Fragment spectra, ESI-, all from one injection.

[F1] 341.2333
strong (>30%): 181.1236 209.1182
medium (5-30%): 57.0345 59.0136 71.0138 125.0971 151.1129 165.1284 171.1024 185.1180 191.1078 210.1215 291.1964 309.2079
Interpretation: Peaks explained: 209.1182 C12H17O3-, 181.1236 C11H17O2-, 165.1284 C11H17O-, 151.1129 C10H15O-. C19H33O5-; most likely C19H34O5 as [M-H]-. No structure assigned. Energy setting: 27.5.

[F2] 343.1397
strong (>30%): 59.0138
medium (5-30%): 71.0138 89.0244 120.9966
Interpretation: C16H23O8-; most likely C16H24O8 as [M-H]-. No structure assigned. Energy setting: 27.5.

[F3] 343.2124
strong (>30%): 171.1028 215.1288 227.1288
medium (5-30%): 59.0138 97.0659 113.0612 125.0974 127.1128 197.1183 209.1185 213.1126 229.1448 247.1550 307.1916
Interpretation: Fragments: 307.1916 C18H27O4-, 247.1550 C12H23O5-, 227.1288 C12H19O4-, 215.1288 C11H19O4-, 209.1185 C12H17O3-, 171.1028 C9H15O3-. Ion formula C18H31O6-; adduct and structure open. Class: Fatty Acyls. Energy setting: 27.5.

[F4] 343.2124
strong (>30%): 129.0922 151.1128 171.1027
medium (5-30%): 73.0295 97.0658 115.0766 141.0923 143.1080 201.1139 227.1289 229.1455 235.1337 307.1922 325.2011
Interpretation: Ion formula C18H31O6-; adduct and structure open. Class: Fatty Acyls. Energy setting: 27.5.

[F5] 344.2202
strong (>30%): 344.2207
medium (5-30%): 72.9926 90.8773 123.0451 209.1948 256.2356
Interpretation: Unassigned. Energy setting: 27.5.

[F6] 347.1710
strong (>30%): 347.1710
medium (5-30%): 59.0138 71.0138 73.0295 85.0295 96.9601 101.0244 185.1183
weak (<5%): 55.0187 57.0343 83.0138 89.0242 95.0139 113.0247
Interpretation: Peaks explained: 185.1183 C10H17O3-, 101.0244 C4H5O3-, 85.0295 C4H5O2-, 73.0295 C3H5O2-, 71.0138 C3H3O2-, 59.0138 C2H3O2-. C16H27O8-; most likely C16H28O8 as [M-H]-. No structure assigned. Energy setting: 27.5.

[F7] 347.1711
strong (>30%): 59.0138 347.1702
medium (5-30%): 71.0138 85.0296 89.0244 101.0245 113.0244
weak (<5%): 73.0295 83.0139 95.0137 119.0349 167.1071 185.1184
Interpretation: C16H27O8-; most likely C16H28O8 as [M-H]-. No structure assigned. Energy setting: 27.5.

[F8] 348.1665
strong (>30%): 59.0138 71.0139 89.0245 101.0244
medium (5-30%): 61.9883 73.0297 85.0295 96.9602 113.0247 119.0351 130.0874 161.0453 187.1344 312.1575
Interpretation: Assigned ions: 71.0139 C3H3O2-, 59.0138 C2H3O2-. Ion formula C15H26NO8-; adduct and structure open. Energy setting: 27.5.

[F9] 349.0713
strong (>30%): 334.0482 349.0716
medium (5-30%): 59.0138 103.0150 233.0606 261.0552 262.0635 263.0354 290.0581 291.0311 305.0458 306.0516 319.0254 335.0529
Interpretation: Assigned ions: 261.0552 C17H9O3-, 233.0606 C16H9O2-, 59.0138 C2H3O2-. Ion formula C20H13O6-; adduct and structure open. Energy setting: 27.5.

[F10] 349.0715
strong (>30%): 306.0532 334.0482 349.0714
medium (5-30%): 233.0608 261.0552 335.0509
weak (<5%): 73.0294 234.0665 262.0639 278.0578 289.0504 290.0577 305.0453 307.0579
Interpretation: Ion formula C20H13O6-; adduct and structure open. Energy setting: 27.5.

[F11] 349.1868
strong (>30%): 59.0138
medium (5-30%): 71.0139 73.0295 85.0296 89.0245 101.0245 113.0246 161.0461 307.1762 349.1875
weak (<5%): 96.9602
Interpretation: Peaks explained: 101.0245 C4H5O3-, 71.0139 C3H3O2-, 59.0138 C2H3O2-. Ion formula C16H29O8-; adduct and structure open. Class: Fatty Acyls. Energy setting: 27.5.

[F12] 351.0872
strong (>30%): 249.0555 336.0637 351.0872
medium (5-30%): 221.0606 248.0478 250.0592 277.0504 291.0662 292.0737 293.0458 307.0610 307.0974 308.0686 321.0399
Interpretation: Ion formula C20H15O6-; adduct and structure open. Energy setting: 27.5.

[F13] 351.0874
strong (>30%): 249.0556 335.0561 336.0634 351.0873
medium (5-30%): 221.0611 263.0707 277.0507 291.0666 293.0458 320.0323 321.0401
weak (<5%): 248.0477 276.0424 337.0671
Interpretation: Ion formula C20H15O6-; adduct and structure open. Energy setting: 27.5.

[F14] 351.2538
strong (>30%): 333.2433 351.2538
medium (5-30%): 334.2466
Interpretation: C21H35O4-; most likely C21H36O4 as [M-H]-. No structure assigned. Energy setting: 27.5.

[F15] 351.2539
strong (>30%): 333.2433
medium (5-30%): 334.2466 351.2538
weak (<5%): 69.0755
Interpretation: C21H35O4-; most likely C21H36O4 as [M-H]-. No structure assigned. Energy setting: 27.5.

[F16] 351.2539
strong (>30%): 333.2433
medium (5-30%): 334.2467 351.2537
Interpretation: C21H35O4-; most likely C21H36O4 as [M-H]-. No structure assigned. Energy setting: 27.5.

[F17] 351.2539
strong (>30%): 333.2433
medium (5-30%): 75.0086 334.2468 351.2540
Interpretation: C21H35O4-; most likely C21H36O4 as [M-H]-. No structure assigned. Energy setting: 27.5.

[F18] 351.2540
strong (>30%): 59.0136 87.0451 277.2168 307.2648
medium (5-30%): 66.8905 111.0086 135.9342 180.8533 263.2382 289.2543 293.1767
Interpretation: Main product ions: 307.2648 C20H35O2-, 277.2168 C18H29O2-, 59.0136 C2H3O2-. Ion formula C21H35O4-; adduct and structure open. Energy setting: 27.5.

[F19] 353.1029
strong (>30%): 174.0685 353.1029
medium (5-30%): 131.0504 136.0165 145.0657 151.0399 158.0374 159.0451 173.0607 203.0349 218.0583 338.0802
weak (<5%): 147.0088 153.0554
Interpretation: Ion formula C20H17O6-; adduct and structure open. Energy setting: 27.5.

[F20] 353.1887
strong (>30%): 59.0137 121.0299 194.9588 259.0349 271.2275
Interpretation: No confident match or formula. Energy setting: 27.5.

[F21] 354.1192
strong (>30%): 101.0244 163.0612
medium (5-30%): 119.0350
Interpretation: Fragments: 163.0612 C6H11O5-, 119.0350 C4H7O4-, 101.0244 C4H5O3-. Best ion formula, uncertain: C16H20NO8-. Energy setting: 27.5.

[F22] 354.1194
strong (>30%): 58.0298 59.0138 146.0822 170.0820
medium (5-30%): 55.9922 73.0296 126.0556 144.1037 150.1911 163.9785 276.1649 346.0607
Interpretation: Fragment formulas: 146.0822 C6H12NO3-, 59.0138 C2H3O2-. Best ion formula, uncertain: C16H20NO8-. Energy setting: 27.5.

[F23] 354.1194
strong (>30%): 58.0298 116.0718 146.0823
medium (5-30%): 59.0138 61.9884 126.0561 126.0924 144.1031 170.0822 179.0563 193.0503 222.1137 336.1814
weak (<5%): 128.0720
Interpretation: Fragment formulas: 146.0823 C6H12NO3-, 58.0298 C2H4NO-. Best ion formula, uncertain: C16H20NO8-. Energy setting: 27.5.

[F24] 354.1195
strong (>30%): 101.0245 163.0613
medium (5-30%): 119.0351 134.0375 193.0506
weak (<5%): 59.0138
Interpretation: Main product ions: 193.0506 C10H9O4-, 163.0613 C6H11O5-, 119.0351 C4H7O4-, 101.0245 C4H5O3-. Best ion formula, uncertain: C16H20NO8-. Energy setting: 27.5.

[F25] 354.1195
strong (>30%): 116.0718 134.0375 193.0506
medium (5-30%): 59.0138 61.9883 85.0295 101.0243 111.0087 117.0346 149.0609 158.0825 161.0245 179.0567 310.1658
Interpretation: Main product ions: 193.0506 C10H9O4-, 161.0245 C9H5O3-, 116.0718 C5H10NO2-, 59.0138 C2H3O2-. Best ion formula, uncertain: C16H20NO8-. Class: Cinnamic acids and derivatives. Energy setting: 27.5.

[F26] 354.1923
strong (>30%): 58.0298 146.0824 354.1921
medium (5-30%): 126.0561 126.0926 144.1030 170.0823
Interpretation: Fragment formulas: 146.0824 C6H12NO3-, 144.1030 C7H14NO2-, 126.0561 C6H8NO2-, 58.0298 C2H4NO-. Ion formula C18H28NO6-; adduct and structure open. Class: Carboxylic acids and derivatives. Energy setting: 27.5.

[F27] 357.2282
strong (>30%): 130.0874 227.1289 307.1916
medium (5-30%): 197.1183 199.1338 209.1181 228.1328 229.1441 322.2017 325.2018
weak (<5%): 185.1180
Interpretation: C19H33O6-; most likely C19H34O6 as [M-H]-. No structure assigned. Class: Fatty Acyls. Energy setting: 27.5.

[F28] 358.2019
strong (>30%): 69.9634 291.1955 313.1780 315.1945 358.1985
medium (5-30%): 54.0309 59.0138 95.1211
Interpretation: No confident match or formula. Energy setting: 27.5.

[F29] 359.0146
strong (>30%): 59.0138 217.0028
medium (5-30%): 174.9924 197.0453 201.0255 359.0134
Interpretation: Not annotated. Energy setting: 27.5.

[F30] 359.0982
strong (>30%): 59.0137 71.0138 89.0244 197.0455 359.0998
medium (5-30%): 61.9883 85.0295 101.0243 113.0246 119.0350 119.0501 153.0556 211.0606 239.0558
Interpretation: Peaks explained: 197.0455 C9H9O5-, 71.0138 C3H3O2-, 59.0137 C2H3O2-. Ion formula C15H19O10-; adduct and structure open. Class: Tannins. Energy setting: 27.5.

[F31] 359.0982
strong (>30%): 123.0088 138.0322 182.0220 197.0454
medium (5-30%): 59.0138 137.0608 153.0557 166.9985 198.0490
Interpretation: C15H19O10-; most likely C15H20O10 as [M-H]-. No structure assigned. Class: Tannins. Energy setting: 27.5.

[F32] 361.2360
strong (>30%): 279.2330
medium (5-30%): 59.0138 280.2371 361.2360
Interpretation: No confident match or formula. Energy setting: 27.5.

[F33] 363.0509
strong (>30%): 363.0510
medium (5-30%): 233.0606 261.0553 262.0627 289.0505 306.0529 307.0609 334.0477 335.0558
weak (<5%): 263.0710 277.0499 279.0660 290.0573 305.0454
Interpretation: Ion formula C20H11O7-; adduct and structure open. Energy setting: 27.5.

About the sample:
Study organism: Rostellularia procumbens
Mass spectrometer: Q Exactive
Dataset: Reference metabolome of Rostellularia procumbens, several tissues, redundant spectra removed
